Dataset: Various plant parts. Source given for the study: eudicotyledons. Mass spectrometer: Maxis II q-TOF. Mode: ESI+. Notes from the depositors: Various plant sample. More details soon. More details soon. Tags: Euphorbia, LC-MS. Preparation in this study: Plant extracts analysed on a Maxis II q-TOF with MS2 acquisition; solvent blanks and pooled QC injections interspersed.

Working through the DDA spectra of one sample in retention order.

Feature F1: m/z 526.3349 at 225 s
- s (>40%): 327.2523 [C19H35O4+]
- m (10-40%): 491.2988 [C28H43O7+ (loss of H2O + NH3)]; 473.2872 [C28H41O6+ (loss of 2 H2O + NH3)]; 345.2632 [C19H37O5+]; 328.2557; 253.2160 [C16H29O2+]; 147.0440 [C9H7O2+]
- w (<10%): 509.3083 [C28H45O8+ (loss of NH3)]; 492.3027; 235.2049 [C16H27O+]; 217.1950 [C16H25+]; 165.0542 [C9H9O3+]
Result: Likely formula C28H44O8 ([M+NH4]+, ion C28H48NO8+). Class: Fatty Acyls.

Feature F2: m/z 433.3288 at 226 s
- s (>40%): 415.3186 [C27H43O3+ (loss of H2O)]; 397.3084 [C27H41O2+ (loss of 2 H2O)]; 119.0851 [C9H11+]
- m (10-40%): 416.3234; 416.2132; 415.2091; 398.3138; 387.3246 [C26H43O2+ (loss of CH2O2)]; 369.3133 [C26H41O+ (loss of CH2O2 + H2O)]; 279.1939 [C17H27O3+]; 189.1623 [C14H21+]; 175.1478 [C13H19+]; 161.1327; 147.1154; 135.0800 [C9H11O+]; 121.1010
- w (<10%): 433.3282 [C27H45O4+ precursor]; 379.3017; 282.1377; 281.1371; 277.2148 [C18H29O2+]; 259.2073; 205.1572 [C14H21O+]; 179.1426 [C12H19O+]; 165.1266 [C11H17O+]; 149.1319 [C11H17+]; 123.1159 [C9H15+]; 120.0885
Result: The ion is C27H45O4+.

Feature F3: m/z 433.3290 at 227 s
- s (>40%): 415.3187 [C27H43O3+ (loss of H2O)]; 397.3088 [C27H41O2+ (loss of 2 H2O)]; 119.0854 [C9H11+]
- m (10-40%): 416.3231; 416.2130; 415.2123; 398.3118; 387.3260 [C26H43O2+ (loss of CH2O2)]; 379.2977 [C27H39O+ (loss of 3 H2O)]; 369.3150 [C26H41O+ (loss of CH2O2 + H2O)]; 279.1924; 189.1639 [C14H21+]; 179.1423 [C12H19O+]; 175.1478 [C13H19+]; 161.1319; 135.0801 [C9H11O+]; 121.1013; 120.0887
- w (<10%): 433.3287 [C27H45O4+ precursor]; 281.1371; 277.2176; 259.2054 [C18H27O+]; 241.1920; 173.1303; 165.1271 [C11H17O+]; 149.1311 [C11H17+]; 147.1169; 123.1168 [C9H15+]
Result: The ion is C27H45O4+.

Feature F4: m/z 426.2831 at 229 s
- s (>40%): 199.1498; 159.1154; 157.0999 [C12H13+]; 145.1012; 133.1025; 131.0835; 125.0964 [C8H13O+]; 121.0993; 109.1019; 107.0852 [C8H11+]; 105.0693 [C8H9+]; 95.0857 [C7H11+]; 95.0486 [C6H7O+]; 81.0695 [C6H9+]
- m (10-40%): 426.2893; 201.1646; 201.1228; 173.1320 [C13H17+]; 171.1184; 161.0943; 151.1085; 151.0732; 149.0942; 147.1155; 135.1166; 109.0644 [C7H9O+]; 93.0684; 83.0500
Result: The ion is C23H40NO6+.

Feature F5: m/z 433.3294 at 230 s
- s (>40%): 415.3205 [C27H43O3+ (loss of H2O)]; 397.3085 [C27H41O2+ (loss of 2 H2O)]; 119.0855 [C9H11+]
- m (10-40%): 433.3306 [C27H45O4+ precursor]; 416.3248; 416.2144; 415.2097; 398.3134; 387.3248 [C26H43O2+ (loss of CH2O2)]; 369.3130 [C26H41O+ (loss of CH2O2 + H2O)]; 281.1380; 279.1946 [C17H27O3+]; 189.1644 [C14H21+]; 179.1427 [C12H19O+]; 175.1483 [C13H19+]; 165.1272 [C11H17O+]; 161.1324; 147.1176; 135.0799 [C9H11O+]; 121.1011; 120.0898
- w (<10%): 379.2951; 277.2149 [C18H29O2+]; 259.2053 [C18H27O+]; 205.1588 [C14H21O+]; 163.1486 [C12H19+]; 149.1305; 123.1165 [C9H15+]
Result: The ion is C27H45O4+.

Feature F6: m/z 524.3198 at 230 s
- s (>40%): 489.2831 [C28H41O7+ (loss of H2O + NH3)]; 325.2361 [C19H33O4+]; 147.0436 [C9H7O2+]
- m (10-40%): 490.2849; 326.2379; 307.2250 [C19H31O3+]; 251.2013 [C16H27O2+]; 233.1893 [C16H25O+]; 215.1788 [C16H23+]; 165.0538 [C9H9O3+]
- w (<10%): 471.2704 [C28H39O6+ (loss of 2 H2O + NH3)]; 235.2065; 221.0821; 191.1060 [C12H15O2+]; 151.1101; 135.1158; 133.1034
Result: Likely formula C28H42O8 ([M+NH4]+, ion C28H46NO8+).

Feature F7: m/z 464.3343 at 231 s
- s (>40%): 447.3066 [C27H43O5+ (loss of NH3)]; 419.3134 [C26H43O4+ (loss of CH3NO)]; 401.3036 [C26H41O3+ (loss of CH5NO2)]; 383.2936 [C26H39O2+ (loss of CH7NO3)]
- m (10-40%): 430.3037; 429.2982 [C27H41O4+ (loss of H2O + NH3)]; 411.2883 [C27H39O3+ (loss of 2 H2O + NH3)]; 402.3088; 384.2953; 365.2797; 303.0509; 221.1507; 205.1568; 191.1439; 187.1484 [C14H19+]; 179.1425 [C12H19O+]; 175.1472 [C13H19+]; 161.1313; 121.1015
- w (<10%): 464.3369 [C27H46NO5+ precursor]; 448.3157; 420.3171; 347.2732 [C26H35+]; 203.1449; 193.1569 [C13H21O+]; 173.1317 [C13H17+]; 163.1472 [C12H19+]; 119.0860 [C9H11+]
Result: Likely formula C27H42O5 ([M+NH4]+, ion C27H46NO5+).

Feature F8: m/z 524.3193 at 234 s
- s (>40%): 489.2823 [C28H41O7+ (loss of H2O + NH3)]; 325.2361 [C19H33O4+]; 147.0434 [C9H7O2+]
- m (10-40%): 326.2386; 251.1990 [C16H27O2+]; 233.1893 [C16H25O+]; 215.1781 [C16H23+]; 165.0543 [C9H9O3+]
- w (<10%): 490.2863; 471.2684; 307.2255 [C19H31O3+]; 235.2064 [C16H27O+]; 221.0785; 191.1062 [C12H15O2+]; 135.1176; 133.1016
Result: Likely formula C28H42O8 ([M+NH4]+, ion C28H46NO8+).

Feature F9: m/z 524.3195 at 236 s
- s (>40%): 489.2832 [C28H41O7+ (loss of H2O + NH3)]; 325.2367 [C19H33O4+]; 147.0438 [C9H7O2+]
- m (10-40%): 326.2397; 233.1885 [C16H25O+]; 215.1796 [C16H23+]; 165.0535 [C9H9O3+]
- w (<10%): 490.2872; 471.2747 [C28H39O6+ (loss of 2 H2O + NH3)]; 307.2246 [C19H31O3+]; 251.2001 [C16H27O2+]; 235.2037 [C16H27O+]; 221.0827; 191.1062 [C12H15O2+]; 135.1180; 121.1011
Result: Likely formula C28H42O8 ([M+NH4]+, ion C28H46NO8+).

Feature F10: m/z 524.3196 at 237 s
- s (>40%): 489.2830 [C28H41O7+ (loss of H2O + NH3)]; 325.2364 [C19H33O4+]; 147.0441 [C9H7O2+]
- m (10-40%): 326.2398; 233.1894 [C16H25O+]; 215.1795 [C16H23+]
- w (<10%): 490.2845; 489.3510; 471.2719 [C28H39O6+ (loss of 2 H2O + NH3)]; 307.2265 [C19H31O3+]; 251.2001 [C16H27O2+]; 235.2044 [C16H27O+]; 221.0807 [C12H13O4+]; 191.1048; 165.0537 [C9H9O3+]; 135.1166; 121.1012
Result: Likely formula C28H42O8 ([M+NH4]+, ion C28H46NO8+).

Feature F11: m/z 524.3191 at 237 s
- s (>40%): 489.2842 [C28H41O7+ (loss of H2O + NH3)]; 325.2371 [C19H33O4+]
- m (10-40%): 233.1887 [C16H25O+]; 215.1801 [C16H23+]; 165.0550 [C9H9O3+]; 147.0437 [C9H7O2+]
- w (<10%): 507.1979; 490.2854; 471.2705 [C28H39O6+ (loss of 2 H2O + NH3)]; 326.2403; 307.2251 [C19H31O3+]; 289.2165; 251.2006 [C16H27O2+]; 235.2049 [C16H27O+]; 221.0797 [C12H13O4+]; 191.1064 [C12H15O2+]; 135.1158; 95.0861
Result: Likely formula C28H42O8 ([M+NH4]+, ion C28H46NO8+).

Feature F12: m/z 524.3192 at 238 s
- s (>40%): 489.2841 [C28H41O7+ (loss of H2O + NH3)]; 325.2370 [C19H33O4+]; 147.0442 [C9H7O2+]
- m (10-40%): 326.2401; 233.1893 [C16H25O+]; 215.1787 [C16H23+]; 165.0539 [C9H9O3+]
- w (<10%): 507.1952; 490.2871; 471.2699 [C28H39O6+ (loss of 2 H2O + NH3)]; 307.2257 [C19H31O3+]; 251.2007 [C16H27O2+]; 235.2043 [C16H27O+]; 221.0798 [C12H13O4+]; 191.1059 [C12H15O2+]; 135.1169; 121.1010
Result: Likely formula C28H42O8 ([M+NH4]+, ion C28H46NO8+).

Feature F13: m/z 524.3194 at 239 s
- s (>40%): 489.2839 [C28H41O7+ (loss of H2O + NH3)]; 325.2363 [C19H33O4+]; 147.0441 [C9H7O2+]
- m (10-40%): 326.2410; 233.1905 [C16H25O+]; 215.1797 [C16H23+]; 165.0543 [C9H9O3+]
- w (<10%): 507.2027; 490.2827; 471.2729 [C28H39O6+ (loss of 2 H2O + NH3)]; 307.2256 [C19H31O3+]; 251.1998 [C16H27O2+]; 235.2045 [C16H27O+]; 221.0808 [C12H13O4+]; 191.1059; 135.1166; 121.1014; 95.0851
Result: Likely formula C28H42O8 ([M+NH4]+, ion C28H46NO8+).

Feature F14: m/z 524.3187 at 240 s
- s (>40%): 489.2842 [C28H41O7+ (loss of H2O + NH3)]; 325.2368 [C19H33O4+]
- m (10-40%): 490.2869; 326.2400; 233.1898 [C16H25O+]; 215.1792 [C16H23+]; 147.0438 [C9H7O2+]
- w (<10%): 507.1992; 471.2736 [C28H39O6+ (loss of 2 H2O + NH3)]; 461.1973; 307.2256 [C19H31O3+]; 251.1993 [C16H27O2+]; 235.2051 [C16H27O+]; 221.0806 [C12H13O4+]; 191.1072 [C12H15O2+]; 165.0548 [C9H9O3+]; 135.1161
Result: Likely formula C28H42O8 ([M+NH4]+, ion C28H46NO8+).

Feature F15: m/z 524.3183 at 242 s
- s (>40%): 489.2838 [C28H41O7+ (loss of H2O + NH3)]; 325.2375 [C19H33O4+]; 147.0438 [C9H7O2+]
- m (10-40%): 326.2399; 233.1893 [C16H25O+]; 215.1800 [C16H23+]; 165.0547 [C9H9O3+]
- w (<10%): 507.1987; 490.2858; 471.2736 [C28H39O6+ (loss of 2 H2O + NH3)]; 307.2253 [C19H31O3+]; 289.2181; 251.2008 [C16H27O2+]; 235.2057; 221.0808 [C12H13O4+]; 135.1166
Result: Likely formula C28H42O8 ([M+NH4]+, ion C28H46NO8+).

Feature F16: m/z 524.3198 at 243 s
- s (>40%): 489.2838 [C28H41O7+ (loss of H2O + NH3)]; 325.2367 [C19H33O4+]; 147.0438 [C9H7O2+]
- m (10-40%): 326.2411; 233.1892 [C16H25O+]; 215.1798 [C16H23+]
- w (<10%): 507.1939; 490.2865; 471.2713 [C28H39O6+ (loss of 2 H2O + NH3)]; 307.2268 [C19H31O3+]; 289.2146; 251.1994 [C16H27O2+]; 235.2075; 221.0794 [C12H13O4+]; 165.0549 [C9H9O3+]; 135.1165; 121.1018; 95.0846
Result: Likely formula C28H42O8 ([M+NH4]+, ion C28H46NO8+).

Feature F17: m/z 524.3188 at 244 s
- s (>40%): 489.2830 [C28H41O7+ (loss of H2O + NH3)]; 325.2370 [C19H33O4+]; 147.0442 [C9H7O2+]
- m (10-40%): 326.2401; 307.2263 [C19H31O3+]; 233.1897 [C16H25O+]; 215.1792 [C16H23+]
- w (<10%): 507.2010; 490.2846; 471.2711 [C28H39O6+ (loss of 2 H2O + NH3)]; 251.2004 [C16H27O2+]; 235.2061 [C16H27O+]; 221.0811 [C12H13O4+]; 165.0543 [C9H9O3+]; 135.1163; 95.0859
Result: Likely formula C28H42O8 ([M+NH4]+, ion C28H46NO8+).

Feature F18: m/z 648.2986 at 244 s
- s (>40%): 571.2491 [C31H39O10+ (loss of C2H7NO2)]; 469.2240; 329.1721 [C20H25O4+]; 313.1809 [C23H23N+•]; 295.1682 [C20H23O2+]; 105.0333 [C7H5O+]
- m (10-40%): 451.2055 [C19H33NO11+•]; 347.1850 [C20H27O5+]; 311.1632 [C20H23O3+]; 283.1736 [C12H27O7+]; 269.1563; 267.1769; 257.1529 [C17H21O2+]; 229.1586 [C16H21O+]; 217.1234; 191.1075; 183.1176; 175.1116 [C12H15O+]; 173.0967 [C12H13O+]; 169.0860 [C9H13O3+]; 163.1115 [C11H15O+]; 161.0985; 151.1107 [C10H15O+]; 151.0733; 149.0950 [C10H13O+]; 135.0774; 123.0792 [C8H11O+]; 109.0996
Result: The ion is C33H46NO12+.

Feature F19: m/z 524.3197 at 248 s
- s (>40%): 489.2836 [C28H41O7+ (loss of H2O + NH3)]; 325.2371 [C19H33O4+]; 147.0441 [C9H7O2+]
- m (10-40%): 326.2407; 233.1900 [C16H25O+]; 215.1795 [C16H23+]
- w (<10%): 507.2012; 490.2878; 471.2742 [C28H39O6+ (loss of 2 H2O + NH3)]; 307.2253 [C19H31O3+]; 251.2006 [C16H27O2+]; 235.2050 [C16H27O+]; 221.0815 [C12H13O4+]; 165.0548 [C9H9O3+]; 135.1170; 121.1008
Result: Likely formula C28H42O8 ([M+NH4]+, ion C28H46NO8+).

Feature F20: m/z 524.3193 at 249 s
- s (>40%): 489.2838 [C28H41O7+ (loss of H2O + NH3)]; 325.2372 [C19H33O4+]
- m (10-40%): 326.2407; 233.1901 [C16H25O+]; 215.1797 [C16H23+]; 147.0442 [C9H7O2+]
- w (<10%): 507.1995; 490.2863; 471.2732 [C28H39O6+ (loss of 2 H2O + NH3)]; 307.2250 [C19H31O3+]; 251.2013 [C16H27O2+]; 235.2051 [C16H27O+]; 221.0804 [C12H13O4+]; 165.0542 [C9H9O3+]; 135.1161
Result: Likely formula C28H42O8 ([M+NH4]+, ion C28H46NO8+).

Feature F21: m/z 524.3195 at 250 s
- s (>40%): 489.2837 [C28H41O7+ (loss of H2O + NH3)]; 325.2369 [C19H33O4+]; 147.0444 [C9H7O2+]
- m (10-40%): 326.2396; 233.1898 [C16H25O+]; 215.1796 [C16H23+]; 165.0542 [C9H9O3+]
- w (<10%): 507.1962; 490.2855; 471.2728 [C28H39O6+ (loss of 2 H2O + NH3)]; 307.2263 [C19H31O3+]; 289.2155; 251.1995 [C16H27O2+]; 235.2042 [C16H27O+]; 221.0807 [C12H13O4+]; 135.1161
Result: Likely formula C28H42O8 ([M+NH4]+, ion C28H46NO8+).

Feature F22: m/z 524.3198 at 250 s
- s (>40%): 489.2842 [C28H41O7+ (loss of H2O + NH3)]; 325.2371 [C19H33O4+]
- m (10-40%): 471.2748 [C28H39O6+ (loss of 2 H2O + NH3)]; 326.2393; 233.1897 [C16H25O+]; 147.0440 [C9H7O2+]
- w (<10%): 507.1998; 490.2868; 307.2263 [C19H31O3+]; 289.2174; 251.2002 [C16H27O2+]; 235.2045 [C16H27O+]; 221.0808 [C12H13O4+]; 215.1783 [C16H23+]; 165.0549 [C9H9O3+]; 135.1173
Result: Likely formula C28H42O8 ([M+NH4]+, ion C28H46NO8+).
